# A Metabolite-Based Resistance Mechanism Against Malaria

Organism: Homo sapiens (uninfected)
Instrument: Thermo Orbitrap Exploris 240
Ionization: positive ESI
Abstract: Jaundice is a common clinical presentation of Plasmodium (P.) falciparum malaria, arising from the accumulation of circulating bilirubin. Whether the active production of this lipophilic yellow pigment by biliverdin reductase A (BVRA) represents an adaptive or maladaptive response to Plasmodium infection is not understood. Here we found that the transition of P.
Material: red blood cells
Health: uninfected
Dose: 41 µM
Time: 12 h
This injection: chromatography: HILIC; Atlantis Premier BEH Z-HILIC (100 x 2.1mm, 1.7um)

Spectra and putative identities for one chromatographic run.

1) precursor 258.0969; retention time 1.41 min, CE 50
55.018 9 C3H3O+
65.039 4 C5H5+
67.054 9 C5H7+
92.049 18 C6H6N+
94.065 7 C6H8N+
120.044 23 C7H6NO+
124.076 5 C7H10NO+
127.039 3
134.060 4
138.055 20 C7H8NO2+
148.040 9 C8H6NO2+
152.071 100 C8H10NO2+
154.050 10 C7H8NO3+
162.055 8 C9H8NO2+ loss of C2H8O4
166.050 15 C8H8NO3+ loss of C3H8O3
180.066 52 C9H10NO3+ loss of C2H6O3
194.082 5 C10H12NO3+ loss of CH2O2 + H2O
198.076 17 C9H12NO4+ loss of C2H4O2
208.060 15 C10H10NO4+ loss of CH6O2
212.092 16 C10H14NO4+ loss of CH2O2
226.071 11 C10H12NO5+ loss of CH4O
240.087 12 C11H14NO5+ loss of H2O
Call: C11H16NO6+; most likely C11H15NO6 as [M+H]+. No structure assigned. Likely class: Carboxylic acids and derivatives.
Ranked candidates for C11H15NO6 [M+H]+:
  COC(=O)CCC(C#N)(CCC(=O)O)C(=O)OC (in silico): 0.09
  COC(=O)C(CC(=O)O)C1N=CCCC1C(=O)O: 0.05
  COC(=O)C1C(C(=O)O)C2CCC1N2C(=O)OC: 0.03
  something else: 0.83

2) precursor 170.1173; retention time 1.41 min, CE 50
55.018 17 C3H3O+
55.054 100 C4H7+
57.070 24 C4H9+
79.054 30 C6H7+ loss of C3H9NO2
83.086 65 C6H11+ loss of C3H5NO2
92.050 14 C6H6N+ loss of C3H10O2
97.102 51 C7H13+ loss of C2H3NO2
100.112 16 C6H14N+ loss of C3H2O2
107.086 45 C8H11+ loss of CH5NO2
125.096 49 C8H13O+ loss of CH3NO
Call: Ion formula C9H16NO2+; adduct and structure open.

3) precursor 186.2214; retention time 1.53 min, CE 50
43.054 23 C3H7+
57.070 100 C4H9+
71.086 50 C5H11+
79.886 20
150.185 16
186.221 53 C12H28N+ precursor
Call: Ion formula C12H28N+; adduct and structure open. Likely class: Organonitrogen compounds.

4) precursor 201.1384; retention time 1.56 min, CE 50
130.065 11 C9H8N+ loss of C4H9N
144.081 3
171.092 7 C11H11N2+ loss of C2H6
185.107 2
186.115 100 C12H14N2+•
201.138 19 C13H17N2+ precursor
Call: C13H17N2+; most likely C13H16N2 as [M+H]+. No structure assigned.

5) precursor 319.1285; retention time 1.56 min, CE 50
67.054 13 C5H7+
92.977 9
104.872 9
136.076 12 C8H10NO+
162.055 18 C9H8NO2+
197.070 14
210.092 13 C14H12NO+
211.086 12 C13H11N2O+
212.095 19 C13H12N2O+•
213.102 25 C13H13N2O+
214.086 11 C13H12NO2+
226.074 17 C13H10N2O2+•
227.118 28 C14H15N2O+ loss of C2H4O4
228.102 13 C14H14NO2+ loss of C2H5NO3
229.096 11 C13H13N2O2+ loss of C3H6O3
240.092 26
241.097 88 C14H13N2O2+ loss of C2H6O3
255.112 100 C15H15N2O2+ loss of CH2O2 + H2O
256.097 72 C15H14NO3+ loss of CH5NO2
283.107 72 C16H15N2O3+ loss of 2 H2O
301.118 19 C16H17N2O4+ loss of H2O
302.104 37
Call: Ion formula C16H19N2O5+; adduct and structure open.

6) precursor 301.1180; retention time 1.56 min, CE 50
92.050 4 C6H6N+
120.045 4 C7H6NO+
167.073 6
182.096 5 C13H12N+
197.071 5 C12H9N2O+
198.078 5
199.123 9 C13H15N2+
210.092 6 C14H12NO+ loss of C2H5NO3
211.087 7 C13H11N2O+ loss of C3H6O3
212.092 13 C10H14NO4+ loss of C6H3N
213.103 8 C13H13N2O+ loss of C3H4O3
225.066 6 C13H9N2O2+ loss of C3H8O2
226.073 12 C13H10N2O2+•
227.082 13 C13H11N2O2+ loss of C3H6O2
227.118 35 C14H15N2O+ loss of C2H2O3
238.086 4 C15H12NO2+ loss of CH5NO2
239.082 6 C14H11N2O2+ loss of C2H6O2
240.088 16
241.097 30 C14H13N2O2+ loss of C2H4O2
255.113 100 C15H15N2O2+ loss of CH2O2
283.108 18 C16H15N2O3+ loss of H2O
301.117 5 C16H17N2O4+ precursor
Call: C16H17N2O4+; most likely C16H16N2O4 as [M+H]+. No structure assigned.

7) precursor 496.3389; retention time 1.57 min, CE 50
57.070 3
60.081 14 C3H10N+
71.073 4
86.096 47 C5H12N+
98.984 4
104.107 70 C5H14NO+
125.000 25 C2H6O4P+
184.073 100 C5H15NO4P+
313.274 2
478.329 5 C24H49NO6P+ loss of H2O
496.340 6 C24H51NO7P+ precursor
Call: Lipid: LPC 16:0 (C24H50NO7P, [M+H]+).

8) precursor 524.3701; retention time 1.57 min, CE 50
57.070 2
60.081 16 C3H10N+
71.073 6
86.096 53 C5H12N+
98.984 4
104.107 74 C5H14NO+
125.000 32 C2H6O4P+
184.073 100 C5H15NO4P+
341.306 3
506.361 4 C26H53NO6P+ loss of H2O
524.369 5 C26H55NO7P+ precursor
Call: lysophosphatidylcholine; LPC 18:0; C26H54NO7P; [M+H]+. Branching and the place of the chain on the backbone are not determined.

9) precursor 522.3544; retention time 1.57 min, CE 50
60.081 14 C3H10N+
67.054 2
69.070 2
71.073 7
86.096 58 C5H12N+
98.984 5 H4O4P+
104.107 69 C5H14NO+
125.000 32 C2H6O4P+
184.073 100 C5H15NO4P+
339.291 2
504.348 5
522.351 4 C26H53NO7P+ precursor
Call: Fragments are those of a lysophosphatidylcholine. Mass fits LPC 18:1, C26H52NO7P, as [M+H]+.

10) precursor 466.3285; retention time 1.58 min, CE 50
56.924 13
60.081 33 C3H10N+
86.096 100 C5H12N+
104.107 97 C5H14NO+
125.000 64 C2H6O4P+
142.948 15
184.073 59 C5H15NO4P+
240.099 19 C8H19NO5P+
259.241 13
291.901 12
466.330 62 C23H49NO6P+ precursor
Call: Lipid LPC O-15:1 (C23H48NO6P, [M+H]+); chains and positions are not fixed.

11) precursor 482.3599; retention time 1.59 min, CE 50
60.081 16 C3H10N+
80.030 6
84.908 6
86.097 52 C5H12N+
89.060 6
98.984 6
104.107 100 C5H14NO+
109.094 7
125.000 25 C2H6O4P+
184.073 63 C5H15NO4P+
196.060 5
482.365 8 C24H53NO6P+ precursor
Call: Lipid LPC O-16:0 (C24H52NO6P, [M+H]+), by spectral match. Belongs to ether lysophosphatidylcholine.

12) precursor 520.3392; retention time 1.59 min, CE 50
55.952 11
60.081 19 C3H10N+
86.097 39 C5H12N+
104.107 74 C5H14NO+
125.000 21 C2H6O4P+
163.961 10
184.073 100 C5H15NO4P+
309.678 11
437.338 11 C23H50O5P+ loss of C3HNO2
505.539 10
Call: [M+H]+ of LPC 18:2, C26H50NO7P (rule-based lipid annotation).

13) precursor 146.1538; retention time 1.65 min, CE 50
44.049 63 C2H6N+
55.054 13 C4H7+ loss of C4H13NO
57.070 19 C4H9+ loss of C4H11NO
58.065 14 C3H8N+ loss of C5H12O
72.081 16 C4H10N+ loss of C4H10O
86.096 100 C5H12N+ loss of C3H8O
128.144 16 C8H18N+ loss of H2O
146.154 82 C8H20NO+ precursor
Call: C8H20NO+; most likely C8H19NO as [M+H]+. No structure assigned. Likely class: Organonitrogen compounds.
Ranked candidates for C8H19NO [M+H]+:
  N,N-dibutylhydroxylamine, CCCCN(O)CCCC: 0.07
  4-(butylamino)butan-2-ol, CCCCNCCC(C)O: 0.06
  something else: 0.87

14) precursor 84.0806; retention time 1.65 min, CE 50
42.034 100 C2H4N+ loss of C3H6
51.995 14
Call: Ion formula C5H10N+; adduct and structure open. Possibly formed in the source.

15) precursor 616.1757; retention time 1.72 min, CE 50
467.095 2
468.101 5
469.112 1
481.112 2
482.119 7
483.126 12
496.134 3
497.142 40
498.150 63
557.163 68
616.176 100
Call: Unassigned.

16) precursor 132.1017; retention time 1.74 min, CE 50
44.049 15 C2H6N+ loss of C4H8O2
58.065 12 C3H8N+ loss of C3H6O2
59.073 11
64.995 7
86.096 100 C5H12N+ loss of CH2O2
88.076 11 C4H10NO+ loss of C2H4O
132.102 66 C6H14NO2+ precursor
Call: C6H14NO2+; most likely C6H13NO2 as [M+H]+. No structure assigned.
Ranked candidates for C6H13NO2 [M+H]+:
  Alanine betaine, CC(C(=O)[O-])[N+](C)(C)C: 0.17
  Leucine, CC(C)CC(N)C(=O)O: 0.06
  Isoleucine, CCC(C)C(N)C(=O)O: 0.06
  something else: 0.71

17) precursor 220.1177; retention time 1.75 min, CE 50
57.070 14 C4H9+
59.049 10 C3H7O+
69.070 9 C5H9+
70.029 8 C3H4NO+
72.045 14 C3H6NO+
85.065 14 C5H9O+
90.055 100 C3H8NO2+
95.050 8 C6H7O+
98.023 26 C4H4NO2+
103.076 9 C5H11O2+
116.034 18 C4H6NO3+
124.076 20 C7H10NO+ loss of C2H8O4
139.099 6
142.086 7 C7H12NO2+ loss of C2H6O3
167.883 5
184.097 19 C9H14NO3+ loss of 2 H2O
202.108 19 C9H16NO4+ loss of H2O
220.117 10 C9H18NO5+ precursor
Call: pantothenic acid, C9H17NO5, [M+H]+, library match (level 2). SMILES CC(C)(CO)C(O)C(=O)NCCC(=O)O. Belongs to Organic oxygen compounds / Organooxygen compounds.

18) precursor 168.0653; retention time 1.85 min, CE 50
67.054 5 C5H7+
94.065 14 C6H8N+ loss of C2H2O3
106.065 4
122.060 11 C7H8NO+ loss of CH2O2
150.055 100 C8H8NO2+ loss of H2O
168.065 15 C8H10NO3+ precursor
Call: C8H10NO3+; most likely C8H9NO3 as [M+H]+. No structure assigned. Likely class: Pyridines and derivatives.
Ranked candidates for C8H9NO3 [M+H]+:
  Pyridoxal, Cc1ncc(CO)c(C=O)c1O: 0.15
  something else: 0.85

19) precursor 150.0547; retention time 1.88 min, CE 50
41.038 1
53.039 8 C4H5+ loss of C4H3NO2
65.039 5 C5H5+ loss of C3H3NO2
67.054 27 C5H7+ loss of C3HNO2
77.038 2
79.054 3 C6H7+ loss of C2HNO2
94.065 61 C6H8N+ loss of C2O2
106.065 14 C7H8N+ loss of CO2
122.060 32 C7H8NO+ loss of CO
148.039 2
150.055 100 C8H8NO2+ precursor
Call: Ion formula C8H8NO2+; adduct and structure open. Likely class: Pyridines and derivatives.

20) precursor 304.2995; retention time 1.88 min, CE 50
58.065 34 C3H8N+
85.028 3
91.054 100 C7H7+
212.237 24 C14H30N+ loss of C7H8
304.299 74 C21H38N+ precursor
Call: Ion formula C21H38N+; adduct and structure open. Likely class: Benzene and substituted derivatives.

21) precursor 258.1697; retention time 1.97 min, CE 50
58.065 100 C3H8N+
81.070 14 C6H9+
123.116 11 C9H15+
149.876 9
258.171 25 C13H24NO4+ precursor
Call: C13H24NO4+; most likely C13H23NO4 as [M+H]+. No structure assigned.
Ranked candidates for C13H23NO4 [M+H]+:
  4-oxo-4-(2,2,6,6-tetramethylpiperidin-4-yl)oxybutanoic acid, CC1(C)CC(OC(=O)CCC(=O)O)CC(C)(C)N1: 0.39
  COC(=O)CC(=O)OC1CC(C)(C)NC(C)(C)C1: 0.07
  something else: 0.54

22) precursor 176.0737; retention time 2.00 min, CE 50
53.039 15 C4H5+
55.054 44 C4H7+
58.995 43 C2H3S+
72.081 75 C4H10N+
74.006 16 C2H4NS+
86.990 20 C3H3OS+ loss of C4H11NO
87.026 100 C4H7S+ loss of C3H7NO2
105.001 11 C3H5O2S+ loss of C4H9N
130.069 12 C6H12NS+ loss of CH2O2
159.047 28 C7H11O2S+ loss of NH3
176.074 12 C7H14NO2S+ precursor
Call: Ion formula C7H14NO2S+; adduct and structure open. Likely class: Carboxylic acids and derivatives.

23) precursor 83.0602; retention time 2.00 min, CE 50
42.034 100 C2H4N+ loss of C2H3N
50.022 2
59.049 3
83.060 21 C4H7N2+ precursor
Call: Ion formula C4H7N2+; adduct and structure open.

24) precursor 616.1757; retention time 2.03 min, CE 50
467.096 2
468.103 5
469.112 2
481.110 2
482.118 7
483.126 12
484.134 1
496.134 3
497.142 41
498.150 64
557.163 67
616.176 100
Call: No annotation.

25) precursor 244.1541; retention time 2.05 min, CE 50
55.054 5 C4H7+
83.049 10 C5H7O+
83.901 5
85.028 100 C4H5O2+
102.086 6
185.081 8 C9H13O4+ loss of C3H9N
234.291 5
244.152 6 C12H22NO4+ precursor
Call: Ion formula C12H22NO4+; adduct and structure open. Likely class: Fatty Acyls.
